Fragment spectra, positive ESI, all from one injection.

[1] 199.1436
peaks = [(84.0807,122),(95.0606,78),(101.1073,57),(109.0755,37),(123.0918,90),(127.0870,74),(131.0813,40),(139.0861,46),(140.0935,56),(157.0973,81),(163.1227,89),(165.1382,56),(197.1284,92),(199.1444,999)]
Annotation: Ion formula C10H19N2O2+; adduct and structure open. Confidence 0.95. It comes off at 428 s.
Assigned peaks: 199.1444 precursor; 163.1227 C10H15N2+; 157.0973 C7H13N2O2+; 139.0861 C7H11N2O+; 131.0813 C5H11N2O2+; 127.0870 C6H11N2O+; 123.0918 C7H11N2+; 109.0755 C6H9N2+; 101.1073 C5H13N2+; 95.0606 C5H7N2+; 84.0807 C5H10N+

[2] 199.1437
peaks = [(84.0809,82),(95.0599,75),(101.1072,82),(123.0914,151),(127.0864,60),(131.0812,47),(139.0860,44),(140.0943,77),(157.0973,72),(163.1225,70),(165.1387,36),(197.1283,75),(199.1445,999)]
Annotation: Ion formula C10H19N2O2+; adduct and structure open. Confidence 0.95. It comes off at 430 s.
Assigned peaks: 199.1445 precursor; 163.1225 C10H15N2+; 157.0973 C7H13N2O2+; 139.0860 C7H11N2O+; 131.0812 C5H11N2O2+; 127.0864 C6H11N2O+; 123.0914 C7H11N2+; 101.1072 C5H13N2+; 95.0599 C5H7N2+; 84.0809 C5H10N+

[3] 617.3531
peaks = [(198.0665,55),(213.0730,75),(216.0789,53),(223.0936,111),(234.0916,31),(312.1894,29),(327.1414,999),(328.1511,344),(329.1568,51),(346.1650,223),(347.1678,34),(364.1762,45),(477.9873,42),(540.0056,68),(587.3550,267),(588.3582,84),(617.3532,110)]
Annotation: No annotation. It comes off at 422 s.

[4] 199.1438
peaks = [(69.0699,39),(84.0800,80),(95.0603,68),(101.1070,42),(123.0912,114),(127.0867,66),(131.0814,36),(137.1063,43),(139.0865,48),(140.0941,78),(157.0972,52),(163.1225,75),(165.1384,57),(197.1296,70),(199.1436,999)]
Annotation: Ion formula C10H19N2O2+; adduct and structure open. Confidence 0.95. It comes off at 429 s.
Assigned peaks: 199.1436 precursor; 163.1225 C10H15N2+; 157.0972 C7H13N2O2+; 139.0865 C7H11N2O+; 137.1063 C8H13N2+; 131.0814 C5H11N2O2+; 127.0867 C6H11N2O+; 123.0912 C7H11N2+; 101.1070 C5H13N2+; 95.0603 C5H7N2+; 84.0800 C5H10N+; 69.0699 C5H9+

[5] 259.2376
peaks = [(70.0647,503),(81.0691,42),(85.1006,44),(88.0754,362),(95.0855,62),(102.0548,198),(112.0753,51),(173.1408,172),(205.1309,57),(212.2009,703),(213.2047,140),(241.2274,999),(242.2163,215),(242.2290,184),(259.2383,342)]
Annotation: Ion C14H31N2O2+, likely [M+H]+ of C14H30N2O2; structure open. Confidence 0.88. It comes off at 438 s.
Assigned peaks: 259.2383 precursor; 241.2274 C14H29N2O+; 212.2009 C13H26NO+; 112.0753 C6H10NO+; 102.0548 C4H8NO2+; 95.0855 C7H11+; 88.0754 C4H10NO+; 85.1006 C6H13+; 81.0691 C6H9+; 70.0647 C4H8N+

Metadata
Species: Burkholderia cenocepacia
Instrument: impact II
Medium: M9 minimal medium
Genotype: wild type
Strain: K56-2
Extract: ethyl acetate
Method: positive mode, impact II
Data set: 04142022 B.cenocepacia pigment specific metabolism
Tags: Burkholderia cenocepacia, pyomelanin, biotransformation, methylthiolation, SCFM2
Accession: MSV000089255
